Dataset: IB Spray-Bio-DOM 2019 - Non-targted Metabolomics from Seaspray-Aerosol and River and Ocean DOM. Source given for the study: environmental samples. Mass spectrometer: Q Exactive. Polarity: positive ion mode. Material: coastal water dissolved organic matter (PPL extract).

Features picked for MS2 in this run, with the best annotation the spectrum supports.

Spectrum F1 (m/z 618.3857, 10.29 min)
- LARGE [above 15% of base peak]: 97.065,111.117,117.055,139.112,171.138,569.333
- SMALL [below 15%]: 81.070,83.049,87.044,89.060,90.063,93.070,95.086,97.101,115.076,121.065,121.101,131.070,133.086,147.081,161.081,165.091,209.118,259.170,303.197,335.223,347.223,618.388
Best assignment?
Likely formula C31H52O11 ([M+NH4]+, ion C31H56NO11+). Estimated probability 0.99.
Peaks:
- 87.044 C4H7O2+
- 89.060 C4H9O2+
- 93.070 C7H9+
- 95.086 C7H11+
- 97.065 C6H9O+
- 97.101 C7H13+
- 111.117 C8H15+
- 117.055 C5H9O3+
- 121.065 C8H9O+
- 121.101 C9H13+
- 139.112 C9H15O+
- 161.081 C7H13O4+
- 165.091 C10H13O2+
- 171.138 C10H19O2+
- 335.223 C20H31O4+
- 569.333 C30H49O10+
- 618.388 C31H56NO11+ (precursor)

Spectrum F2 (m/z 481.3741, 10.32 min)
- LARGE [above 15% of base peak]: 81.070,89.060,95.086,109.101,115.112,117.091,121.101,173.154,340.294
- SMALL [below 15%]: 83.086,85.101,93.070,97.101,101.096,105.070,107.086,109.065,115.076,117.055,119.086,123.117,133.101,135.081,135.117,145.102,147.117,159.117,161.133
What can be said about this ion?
Likely formula C25H52O8 ([M+H]+, ion C25H53O8+). Likely class: Organooxygen compounds. Estimated probability 0.93.
Structure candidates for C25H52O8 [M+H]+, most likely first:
- CCCCOCC(C)OCC(C)OCC(C)OCC(C)OCC(C)OCC(C)OCC(C)O (0.14)
- none of these (0.86)
Peaks:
- 81.070 C6H9+
- 83.086 C6H11+
- 85.101 C6H13+
- 89.060 C4H9O2+
- 93.070 C7H9+
- 95.086 C7H11+
- 97.101 C7H13+
- 101.096 C6H13O+
- 105.070 C8H9+
- 107.086 C8H11+
- 109.065 C7H9O+
- 109.101 C8H13+
- 115.076 C6H11O2+
- 115.112 C7H15O+
- 117.055 C5H9O3+
- 117.091 C6H13O2+
- 119.086 C9H11+
- 121.101 C9H13+
- 123.117 C9H15+
- 135.081 C9H11O+
- 135.117 C10H15+
- 145.102 C11H13+
- 147.117 C11H15+
- 159.117 C12H15+
- 161.133 C12H17+
- 173.154 C10H21O2+

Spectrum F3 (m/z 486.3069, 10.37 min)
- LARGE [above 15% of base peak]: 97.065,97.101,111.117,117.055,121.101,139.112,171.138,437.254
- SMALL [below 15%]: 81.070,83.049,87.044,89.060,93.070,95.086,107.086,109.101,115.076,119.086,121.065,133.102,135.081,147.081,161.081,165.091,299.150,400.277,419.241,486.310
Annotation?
Likely formula C25H40O8 ([M+NH4]+, ion C25H44NO8+). Estimated probability 0.98.
Peaks:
- 81.070 C6H9+
- 83.049 C5H7O+
- 87.044 C4H7O2+
- 93.070 C7H9+
- 95.086 C7H11+
- 97.065 C6H9O+
- 97.101 C7H13+
- 111.117 C8H15+
- 117.055 C5H9O3+
- 121.065 C8H9O+
- 121.101 C9H13+
- 139.112 C9H15O+
- 165.091 C10H13O2+
- 171.138 C10H19O2+
- 299.150 C15H23O6+
- 437.254 C24H37O7+
- 486.310 C25H44NO8+ (precursor)

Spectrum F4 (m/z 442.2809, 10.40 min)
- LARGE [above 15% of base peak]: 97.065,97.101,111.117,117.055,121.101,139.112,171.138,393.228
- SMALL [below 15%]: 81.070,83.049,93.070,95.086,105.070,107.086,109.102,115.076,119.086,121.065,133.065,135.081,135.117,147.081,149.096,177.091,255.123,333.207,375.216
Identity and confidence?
Likely formula C23H36O7 ([M+NH4]+, ion C23H40NO7+). Estimated probability 0.99.
Peaks:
- 81.070 C6H9+
- 83.049 C5H7O+
- 93.070 C7H9+
- 95.086 C7H11+
- 97.065 C6H9O+
- 97.101 C7H13+
- 111.117 C8H15+
- 117.055 C5H9O3+
- 121.101 C9H13+
- 139.112 C9H15O+
- 149.096 C10H13O+
- 171.138 C10H19O2+
- 177.091 C11H13O2+
- 255.123 C13H19O5+
- 393.228 C22H33O6+

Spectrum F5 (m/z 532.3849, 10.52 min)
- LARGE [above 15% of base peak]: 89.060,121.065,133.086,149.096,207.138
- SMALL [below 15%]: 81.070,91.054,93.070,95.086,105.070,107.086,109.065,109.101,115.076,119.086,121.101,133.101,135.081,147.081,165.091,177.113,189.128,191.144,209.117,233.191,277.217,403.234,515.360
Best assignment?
Likely formula C28H50O8 ([M+NH4]+, ion C28H54NO8+). Likely class: Benzene and substituted derivatives. Estimated probability 0.98.
Structure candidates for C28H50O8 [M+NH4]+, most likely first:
- CC(C)(C)CC(C)(C)c1ccc(OCCOCCOCCOCCOCCOCCOCCO)cc1 (0.47)
- CCCCCCCCc1ccccc1OCCOCCOCCOCCOCCOCCOCCO (0.03)
- none of these (0.50)
Peaks:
- 81.070 C6H9+
- 91.054 C7H7+
- 93.070 C7H9+
- 95.086 C7H11+
- 105.070 C8H9+
- 107.086 C8H11+
- 109.065 C7H9O+
- 109.101 C8H13+
- 115.076 C6H11O2+
- 119.086 C9H11+
- 121.065 C8H9O+
- 121.101 C9H13+
- 135.081 C9H11O+
- 147.081 C10H11O+
- 149.096 C10H13O+
- 165.091 C10H13O2+
- 189.128 C13H17O+
- 191.144 C13H19O+
- 207.138 C13H19O2+
- 209.117 C12H17O3+
- 233.191 C16H25O+
- 277.217 C18H29O2+
- 403.234 C20H35O8+
- 515.360 C28H51O8+

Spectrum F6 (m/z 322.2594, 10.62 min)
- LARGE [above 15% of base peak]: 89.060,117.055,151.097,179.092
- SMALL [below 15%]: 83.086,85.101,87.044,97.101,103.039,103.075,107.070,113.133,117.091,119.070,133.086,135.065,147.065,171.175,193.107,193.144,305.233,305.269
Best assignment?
Likely formula C16H32O5 ([M+NH4]+, ion C16H36NO5+). Estimated probability 0.99.
Peaks:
- 85.101 C6H13+
- 87.044 C4H7O2+
- 89.060 C4H9O2+
- 97.101 C7H13+
- 103.039 C4H7O3+
- 107.070 C4H11O3+
- 113.133 C8H17+
- 117.055 C5H9O3+
- 117.091 C6H13O2+
- 119.070 C5H11O3+
- 135.065 C5H11O4+
- 151.097 C6H15O4+
- 179.092 C7H15O5+

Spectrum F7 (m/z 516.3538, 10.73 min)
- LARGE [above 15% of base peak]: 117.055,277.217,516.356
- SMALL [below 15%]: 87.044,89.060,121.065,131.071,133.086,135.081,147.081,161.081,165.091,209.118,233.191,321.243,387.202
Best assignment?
Likely formula C27H46O8 ([M+NH4]+, ion C27H50NO8+). Likely class: Benzene and substituted derivatives. Estimated probability 1.00.
Structure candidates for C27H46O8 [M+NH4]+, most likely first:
- COC(=O)COCCOCCOCCOCCOCCOc1ccc(C(C)(C)CC(C)(C)C)cc1 (in silico) (0.23)
- none of these (0.77)
Peaks:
- 87.044 C4H7O2+
- 117.055 C5H9O3+
- 121.065 C8H9O+
- 147.081 C10H11O+
- 161.081 C7H13O4+
- 165.091 C10H13O2+
- 209.118 C12H17O3+
- 233.191 C16H25O+
- 277.217 C18H29O2+
- 387.202 C19H31O8+
- 516.356 C27H50NO8+ (precursor)

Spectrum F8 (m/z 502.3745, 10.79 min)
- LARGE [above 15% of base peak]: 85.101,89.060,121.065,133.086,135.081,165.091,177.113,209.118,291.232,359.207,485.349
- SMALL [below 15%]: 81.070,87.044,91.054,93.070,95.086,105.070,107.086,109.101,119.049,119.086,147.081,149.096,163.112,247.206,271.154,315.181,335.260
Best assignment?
Composition C27H52NO7+; not identified further. Likely class: Benzene and substituted derivatives. Estimated probability 1.00.
Peaks:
- 85.101 C6H13+
- 87.044 C4H7O2+
- 91.054 C7H7+
- 93.070 C7H9+
- 95.086 C7H11+
- 107.086 C8H11+
- 119.049 C8H7O+
- 119.086 C9H11+
- 121.065 C8H9O+
- 135.081 C9H11O+
- 147.081 C10H11O+
- 149.096 C10H13O+
- 163.112 C11H15O+
- 165.091 C10H13O2+
- 209.118 C12H17O3+
- 247.206 C17H27O+
- 359.207 C18H31O7+
- 485.349 C27H49O7+

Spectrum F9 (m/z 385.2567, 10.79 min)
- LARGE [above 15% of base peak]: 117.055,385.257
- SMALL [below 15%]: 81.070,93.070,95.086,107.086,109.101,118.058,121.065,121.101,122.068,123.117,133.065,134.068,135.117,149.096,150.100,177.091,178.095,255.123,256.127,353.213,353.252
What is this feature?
Likely formula C19H38O6 ([M+Na]+, ion C19H38NaO6+). This ion alone may not settle the call. Estimated probability 0.93.
Peaks:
- 81.070 C6H9+
- 95.086 C7H11+
- 109.101 C8H13+
- 117.055 C5H9O3+
- 121.065 C8H9O+
- 121.101 C9H13+
- 133.065 C9H9O+
- 149.096 C10H13O+
- 177.091 C11H13O2+
- 385.257 C19H38NaO6+ (precursor)

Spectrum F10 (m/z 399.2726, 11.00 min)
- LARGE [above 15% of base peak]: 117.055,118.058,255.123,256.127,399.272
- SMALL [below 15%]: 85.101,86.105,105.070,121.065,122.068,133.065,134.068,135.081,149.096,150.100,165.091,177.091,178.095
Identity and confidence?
Likely formula C20H40O6 ([M+Na]+, ion C20H40NaO6+). Likely class: Carboxylic acids and derivatives. This ion alone may not settle the call. Estimated probability 0.91.
Peaks:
- 85.101 C6H13+
- 117.055 C5H9O3+
- 121.065 C8H9O+
- 133.065 C9H9O+
- 149.096 C10H13O+
- 177.091 C11H13O2+
- 399.272 C20H40NaO6+ (precursor)

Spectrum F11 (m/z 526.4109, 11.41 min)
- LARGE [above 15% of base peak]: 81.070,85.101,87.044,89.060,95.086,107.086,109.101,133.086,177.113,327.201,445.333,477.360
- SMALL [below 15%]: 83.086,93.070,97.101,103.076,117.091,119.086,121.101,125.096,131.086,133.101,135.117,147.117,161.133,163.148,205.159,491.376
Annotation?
Ion formula probably C30H56NO6+. Estimated probability 0.84.
Peaks:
- 81.070 C6H9+
- 83.086 C6H11+
- 85.101 C6H13+
- 87.044 C4H7O2+
- 93.070 C7H9+
- 95.086 C7H11+
- 97.101 C7H13+
- 103.076 C5H11O2+
- 107.086 C8H11+
- 109.101 C8H13+
- 117.091 C6H13O2+
- 119.086 C9H11+
- 121.101 C9H13+
- 125.096 C8H13O+
- 131.086 C10H11+
- 135.117 C10H15+
- 147.117 C11H15+
- 161.133 C12H17+
- 163.148 C12H19+
- 205.159 C14H21O+
- 445.333 C28H45O4+
- 477.360 C29H49O5+

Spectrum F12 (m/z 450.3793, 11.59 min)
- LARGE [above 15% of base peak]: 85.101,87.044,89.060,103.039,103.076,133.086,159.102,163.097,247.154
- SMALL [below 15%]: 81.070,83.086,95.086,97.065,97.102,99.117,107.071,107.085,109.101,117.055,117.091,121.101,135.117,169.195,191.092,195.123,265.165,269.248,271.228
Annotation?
Likely formula C24H48O6 ([M+NH4]+, ion C24H52NO6+). Estimated probability 0.98.
Peaks:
- 85.101 C6H13+
- 87.044 C4H7O2+
- 95.086 C7H11+
- 97.065 C6H9O+
- 103.039 C4H7O3+
- 103.076 C5H11O2+
- 109.101 C8H13+
- 159.102 C8H15O3+
- 163.097 C7H15O4+
- 191.092 C8H15O5+
- 247.154 C12H23O5+
- 265.165 C12H25O6+

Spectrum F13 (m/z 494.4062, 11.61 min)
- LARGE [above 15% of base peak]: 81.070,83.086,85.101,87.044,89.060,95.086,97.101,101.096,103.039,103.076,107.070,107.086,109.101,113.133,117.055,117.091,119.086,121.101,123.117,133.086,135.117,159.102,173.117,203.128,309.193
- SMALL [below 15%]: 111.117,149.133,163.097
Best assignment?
Likely formula C26H52O7 ([M+NH4]+, ion C26H56NO7+). Estimated probability 0.96.
Peaks:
- 81.070 C6H9+
- 83.086 C6H11+
- 85.101 C6H13+
- 87.044 C4H7O2+
- 95.086 C7H11+
- 97.101 C7H13+
- 101.096 C6H13O+
- 103.039 C4H7O3+
- 103.076 C5H11O2+
- 107.070 C4H11O3+
- 107.086 C8H11+
- 109.101 C8H13+
- 111.117 C8H15+
- 113.133 C8H17+
- 117.055 C5H9O3+
- 117.091 C6H13O2+
- 119.086 C9H11+
- 121.101 C9H13+
- 123.117 C9H15+
- 135.117 C10H15+
- 149.133 C11H17+
- 159.102 C8H15O3+
- 163.097 C7H15O4+
- 173.117 C9H17O3+
- 203.128 C10H19O4+

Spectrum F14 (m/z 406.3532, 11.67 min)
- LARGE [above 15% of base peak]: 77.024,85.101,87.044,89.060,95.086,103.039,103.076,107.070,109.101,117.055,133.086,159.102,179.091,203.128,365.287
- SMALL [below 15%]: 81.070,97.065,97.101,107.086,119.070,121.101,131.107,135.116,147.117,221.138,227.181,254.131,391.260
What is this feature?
Likely formula C22H44O5 ([M+NH4]+, ion C22H48NO5+). Estimated probability 0.98.
Peaks:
- 77.024 C2H5O3+
- 81.070 C6H9+
- 85.101 C6H13+
- 87.044 C4H7O2+
- 95.086 C7H11+
- 97.065 C6H9O+
- 97.101 C7H13+
- 103.039 C4H7O3+
- 103.076 C5H11O2+
- 107.070 C4H11O3+
- 107.086 C8H11+
- 109.101 C8H13+
- 117.055 C5H9O3+
- 119.070 C5H11O3+
- 121.101 C9H13+
- 131.107 C7H15O2+
- 135.116 C10H15+
- 147.117 C11H15+
- 159.102 C8H15O3+
- 179.091 C7H15O5+
- 203.128 C10H19O4+

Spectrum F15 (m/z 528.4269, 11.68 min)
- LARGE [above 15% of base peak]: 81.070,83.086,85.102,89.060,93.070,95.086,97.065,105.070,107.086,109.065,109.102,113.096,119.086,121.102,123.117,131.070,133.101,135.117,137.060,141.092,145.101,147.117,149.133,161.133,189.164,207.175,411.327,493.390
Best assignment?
Composition C30H58NO6+; not identified further. Estimated probability 0.97.
Peaks:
- 81.070 C6H9+
- 83.086 C6H11+
- 85.102 C6H13+
- 93.070 C7H9+
- 95.086 C7H11+
- 97.065 C6H9O+
- 105.070 C8H9+
- 107.086 C8H11+
- 109.065 C7H9O+
- 109.102 C8H13+
- 113.096 C7H13O+
- 119.086 C9H11+
- 121.102 C9H13+
- 123.117 C9H15+
- 131.070 C6H11O3+
- 135.117 C10H15+
- 137.060 C8H9O2+
- 141.092 C8H13O2+
- 145.101 C11H13+
- 147.117 C11H15+
- 149.133 C11H17+
- 161.133 C12H17+
- 189.164 C14H21+
- 207.175 C14H23O+
- 411.327 C28H43O2+
- 493.390 C30H53O5+

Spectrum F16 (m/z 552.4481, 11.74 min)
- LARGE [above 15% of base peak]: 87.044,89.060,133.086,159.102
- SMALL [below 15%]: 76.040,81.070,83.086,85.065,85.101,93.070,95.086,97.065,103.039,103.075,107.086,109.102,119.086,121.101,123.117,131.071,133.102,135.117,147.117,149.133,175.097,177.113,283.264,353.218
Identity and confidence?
Likely formula C29H58O8 ([M+NH4]+, ion C29H62NO8+). Estimated probability 0.99.
Peaks:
- 81.070 C6H9+
- 83.086 C6H11+
- 85.101 C6H13+
- 87.044 C4H7O2+
- 93.070 C7H9+
- 95.086 C7H11+
- 97.065 C6H9O+
- 103.039 C4H7O3+
- 103.075 C5H11O2+
- 107.086 C8H11+
- 109.102 C8H13+
- 119.086 C9H11+
- 121.101 C9H13+
- 131.071 C6H11O3+
- 135.117 C10H15+
- 159.102 C8H15O3+
- 283.264 C18H35O2+
- 353.218 C16H33O8+

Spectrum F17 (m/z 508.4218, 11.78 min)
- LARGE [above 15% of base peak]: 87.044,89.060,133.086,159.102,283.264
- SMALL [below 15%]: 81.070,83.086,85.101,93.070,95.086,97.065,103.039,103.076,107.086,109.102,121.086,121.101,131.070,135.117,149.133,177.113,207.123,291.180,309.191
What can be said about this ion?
Likely formula C27H54O7 ([M+NH4]+, ion C27H58NO7+). Estimated probability 0.98.
Peaks:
- 85.101 C6H13+
- 87.044 C4H7O2+
- 95.086 C7H11+
- 103.039 C4H7O3+
- 103.076 C5H11O2+
- 121.086 C5H13O3+
- 131.070 C6H11O3+
- 159.102 C8H15O3+
- 207.123 C9H19O5+
- 309.191 C14H29O7+

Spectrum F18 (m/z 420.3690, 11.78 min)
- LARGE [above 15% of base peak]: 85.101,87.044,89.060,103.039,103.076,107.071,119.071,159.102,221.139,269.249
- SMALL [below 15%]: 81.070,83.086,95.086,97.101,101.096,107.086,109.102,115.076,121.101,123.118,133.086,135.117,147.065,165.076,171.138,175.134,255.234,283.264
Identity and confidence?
Likely formula C23H46O5 ([M+NH4]+, ion C23H50NO5+). Estimated probability 0.97.
Peaks:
- 81.070 C6H9+
- 83.086 C6H11+
- 85.101 C6H13+
- 87.044 C4H7O2+
- 95.086 C7H11+
- 97.101 C7H13+
- 101.096 C6H13O+
- 103.039 C4H7O3+
- 103.076 C5H11O2+
- 107.071 C4H11O3+
- 107.086 C8H11+
- 109.102 C8H13+
- 115.076 C6H11O2+
- 119.071 C5H11O3+
- 121.101 C9H13+
- 123.118 C9H15+
- 135.117 C10H15+
- 147.065 C6H11O4+
- 159.102 C8H15O3+
- 165.076 C6H13O5+
- 171.138 C10H19O2+
- 175.134 C9H19O3+

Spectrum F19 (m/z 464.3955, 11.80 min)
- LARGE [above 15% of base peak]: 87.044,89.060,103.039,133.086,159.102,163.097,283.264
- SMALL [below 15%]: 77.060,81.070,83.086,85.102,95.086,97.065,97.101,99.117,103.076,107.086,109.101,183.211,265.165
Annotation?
Likely formula C25H50O6 ([M+NH4]+, ion C25H54NO6+). Estimated probability 0.96.
Structure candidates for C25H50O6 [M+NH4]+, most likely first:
- CCCCCCCCCCCCCOCCOCCOCCOCC(=O)OCCCC (in silico) (0.10)
- none of these (0.90)
Peaks:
- 85.102 C6H13+
- 87.044 C4H7O2+
- 97.065 C6H9O+
- 103.039 C4H7O3+
- 103.076 C5H11O2+
- 159.102 C8H15O3+
- 163.097 C7H15O4+
- 265.165 C12H25O6+

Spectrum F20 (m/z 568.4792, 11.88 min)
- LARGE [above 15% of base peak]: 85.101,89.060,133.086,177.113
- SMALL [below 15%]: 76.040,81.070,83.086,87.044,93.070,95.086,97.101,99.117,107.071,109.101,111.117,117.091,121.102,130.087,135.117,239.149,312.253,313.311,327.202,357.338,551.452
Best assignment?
Composition C30H66NO8+; not identified further. Likely class: Organooxygen compounds. Estimated probability 1.00.
Peaks:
- 81.070 C6H9+
- 83.086 C6H11+
- 85.101 C6H13+
- 87.044 C4H7O2+
- 97.101 C7H13+
- 111.117 C8H15+
- 117.091 C6H13O2+
- 327.202 C14H31O8+
- 551.452 C30H63O8+

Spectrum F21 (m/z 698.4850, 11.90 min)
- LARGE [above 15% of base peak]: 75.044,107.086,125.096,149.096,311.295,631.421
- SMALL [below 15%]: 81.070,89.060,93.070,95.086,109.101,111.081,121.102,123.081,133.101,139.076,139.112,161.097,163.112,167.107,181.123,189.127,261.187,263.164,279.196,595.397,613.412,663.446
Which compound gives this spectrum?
Likely formula C38H64O10 ([M+NH4]+, ion C38H68NO10+). Estimated probability 0.99.
Peaks:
- 75.044 C3H7O2+
- 81.070 C6H9+
- 93.070 C7H9+
- 95.086 C7H11+
- 107.086 C8H11+
- 109.101 C8H13+
- 111.081 C7H11O+
- 121.102 C9H13+
- 123.081 C8H11O+
- 125.096 C8H13O+
- 139.076 C8H11O2+
- 139.112 C9H15O+
- 149.096 C10H13O+
- 161.097 C11H13O+
- 163.112 C11H15O+
- 167.107 C10H15O2+
- 181.123 C11H17O2+
- 189.127 C13H17O+
- 263.164 C16H23O3+
- 279.196 C17H27O3+
- 311.295 C20H39O2+
- 613.412 C37H57O7+
- 631.421 C37H59O8+

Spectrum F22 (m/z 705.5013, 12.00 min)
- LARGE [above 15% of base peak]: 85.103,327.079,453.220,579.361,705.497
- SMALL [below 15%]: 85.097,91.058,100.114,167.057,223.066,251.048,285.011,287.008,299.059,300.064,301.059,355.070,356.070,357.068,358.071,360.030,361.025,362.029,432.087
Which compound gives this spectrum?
No annotation.
